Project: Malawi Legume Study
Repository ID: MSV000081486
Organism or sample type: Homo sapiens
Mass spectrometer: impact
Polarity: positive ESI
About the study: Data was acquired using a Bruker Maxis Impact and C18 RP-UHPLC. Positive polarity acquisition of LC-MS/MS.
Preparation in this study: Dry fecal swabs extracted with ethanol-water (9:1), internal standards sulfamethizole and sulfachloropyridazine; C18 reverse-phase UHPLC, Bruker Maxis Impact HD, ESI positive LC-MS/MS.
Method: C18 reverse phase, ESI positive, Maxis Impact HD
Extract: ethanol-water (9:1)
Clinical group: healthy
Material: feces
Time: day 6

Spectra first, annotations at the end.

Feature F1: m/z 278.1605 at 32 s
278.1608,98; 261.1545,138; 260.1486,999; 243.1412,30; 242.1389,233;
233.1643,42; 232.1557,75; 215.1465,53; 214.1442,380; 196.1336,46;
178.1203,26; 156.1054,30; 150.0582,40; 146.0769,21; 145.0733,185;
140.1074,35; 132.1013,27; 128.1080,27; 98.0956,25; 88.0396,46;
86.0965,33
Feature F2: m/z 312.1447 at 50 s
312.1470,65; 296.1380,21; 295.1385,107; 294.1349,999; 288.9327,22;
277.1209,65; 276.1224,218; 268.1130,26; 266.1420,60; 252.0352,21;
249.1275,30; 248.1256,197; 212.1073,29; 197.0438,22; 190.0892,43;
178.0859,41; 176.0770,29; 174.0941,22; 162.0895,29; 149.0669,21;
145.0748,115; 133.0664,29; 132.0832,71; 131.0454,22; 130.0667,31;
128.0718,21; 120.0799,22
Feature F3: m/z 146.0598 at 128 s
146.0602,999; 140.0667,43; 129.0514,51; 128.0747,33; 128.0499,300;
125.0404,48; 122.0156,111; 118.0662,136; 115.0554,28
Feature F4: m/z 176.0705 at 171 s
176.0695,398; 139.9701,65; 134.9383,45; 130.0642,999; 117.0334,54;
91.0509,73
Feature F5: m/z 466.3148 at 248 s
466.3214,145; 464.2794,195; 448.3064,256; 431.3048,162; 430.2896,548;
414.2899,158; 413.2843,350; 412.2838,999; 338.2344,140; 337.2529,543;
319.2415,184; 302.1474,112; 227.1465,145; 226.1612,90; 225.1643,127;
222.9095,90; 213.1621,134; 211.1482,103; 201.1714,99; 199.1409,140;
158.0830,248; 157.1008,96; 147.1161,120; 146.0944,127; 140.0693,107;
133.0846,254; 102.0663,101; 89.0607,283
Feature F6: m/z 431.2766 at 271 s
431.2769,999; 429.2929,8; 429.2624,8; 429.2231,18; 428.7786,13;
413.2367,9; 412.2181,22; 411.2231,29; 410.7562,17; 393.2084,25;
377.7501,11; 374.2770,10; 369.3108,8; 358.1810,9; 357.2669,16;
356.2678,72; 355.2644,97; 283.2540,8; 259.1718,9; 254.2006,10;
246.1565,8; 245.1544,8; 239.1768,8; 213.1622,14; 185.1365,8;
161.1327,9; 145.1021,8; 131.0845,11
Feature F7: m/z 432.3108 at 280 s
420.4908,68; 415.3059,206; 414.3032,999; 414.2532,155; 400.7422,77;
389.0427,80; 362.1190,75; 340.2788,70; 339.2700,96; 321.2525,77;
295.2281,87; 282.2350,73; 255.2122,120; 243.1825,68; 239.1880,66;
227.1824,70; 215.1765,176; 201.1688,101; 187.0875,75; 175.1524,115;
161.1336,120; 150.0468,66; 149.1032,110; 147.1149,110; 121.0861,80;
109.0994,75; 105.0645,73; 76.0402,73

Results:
F1 (278.1605): Likely formula C12H23NO6 ([M+H]+, ion C12H24NO6+).
Peak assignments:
- 278.1608: precursor
- 260.1486: C12H22NO5+ loss of H2O
- 242.1389: C12H20NO4+ loss of 2 H2O
- 232.1557: C11H22NO4+ loss of CH2O2
- 214.1442: C11H20NO3+ loss of CH2O2 + H2O
- 196.1336: C11H18NO2+ loss of CH6O4
- 88.0396: C3H6NO2+
F2 (312.1447): Likely formula C15H21NO6 ([M+H]+, ion C15H22NO6+). Confidence 0.97.
Peak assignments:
- 312.1470: precursor
- 294.1349: C15H20NO5+ loss of H2O
- 276.1224: C15H18NO4+ loss of 2 H2O
- 178.0859: C10H12NO2+
Chance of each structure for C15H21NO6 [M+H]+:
- CC1OC(O)(CNC(Cc2ccccc2)C(=O)O)C(O)C1O (in silico) (0.14)
- CC1OC(O)C(NC(Cc2ccccc2)C(=O)O)C(O)C1O (in silico) (0.03)
- not listed (0.83)
F3 (146.0598): Composition C9H8NO+; not identified further. May be an in-source fragment. Confidence 1.00.
Peak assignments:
- 146.0602: precursor
- 128.0499: C9H6N+ loss of H2O
- 118.0662: C8H8N+ loss of CO
F4 (176.0705): Likely formula C10H9NO2 ([M+H]+, ion C10H10NO2+). Confidence 0.95.
Peak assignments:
- 176.0695: precursor
- 130.0642: C9H8N+ loss of CH2O2
- 117.0334: C8H5O+ loss of C2H5NO
Chance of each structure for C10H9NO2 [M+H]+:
- Indole-3-acetic acid, O=C(O)Cc1c[nH]c2ccccc12 (0.34)
- not listed (0.66)
F5 (466.3148): Composition C26H44NO6+; not identified further. Class: Steroids and steroid derivatives.
Peak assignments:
- 466.3214: precursor
- 448.3064: C26H42NO5+ loss of H2O
- 412.2838: C26H38NO3+ loss of 3 H2O
- 338.2344: C19H32NO4+
- 337.2529: C24H33O+
- 319.2415: C24H31+
- 225.1643: C17H21+
- 211.1482: C16H19+
- 157.1008: C12H13+
- 147.1161: C11H15+
Chance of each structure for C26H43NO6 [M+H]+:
- glycocholic acid, CC(CCC(=O)NCC(=O)O)C1CCC2C3C(O)CC4CC(O)CCC4(C)C3CC(O)C12C (0.09)
- CC(CCC(=O)NCC(=O)O)C1CCC2C3(O)CCC4CC(O)CCC4(C)C3CC(O)C12C (0.06)
- glycohyocholic acid, CC(CCC(=O)NCC(=O)O)C1CCC2C3C(O)C(O)C4CC(O)CCC4(C)C3CCC12C (0.04)
- CC(CCC(=O)NCC(=O)O)C1CCC2C3CC(O)C4C(O)CCCC4(C)C3CC(O)C12C (0.04)
- CC(CCC(=O)NCC(=O)O)C1CCC2C3CC(O)C4(O)CC(O)CCC4(C)C3CCC12C (0.03)
- not listed (0.74)
F6 (431.2766): Composition C24H40NaO5+; not identified further. Confidence 0.97.
Peak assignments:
- 431.2769: precursor
- 355.2644: C24H35O2+ loss of H5NaO3
- 245.1544: C16H21O2+
- 161.1327: C12H17+
- 145.1021: C11H13+
F7 (432.3108): Composition C26H42NO4+; not identified further.
Peak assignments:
- 414.3032: C26H40NO3+ loss of H2O
- 339.2700: C24H35O+ loss of C2H7NO3
- 295.2281: C18H31O3+
- 255.2122: C19H27+
- 161.1336: C12H17+
- 121.0861: C5H13O3+
- 76.0402: C2H6NO2+
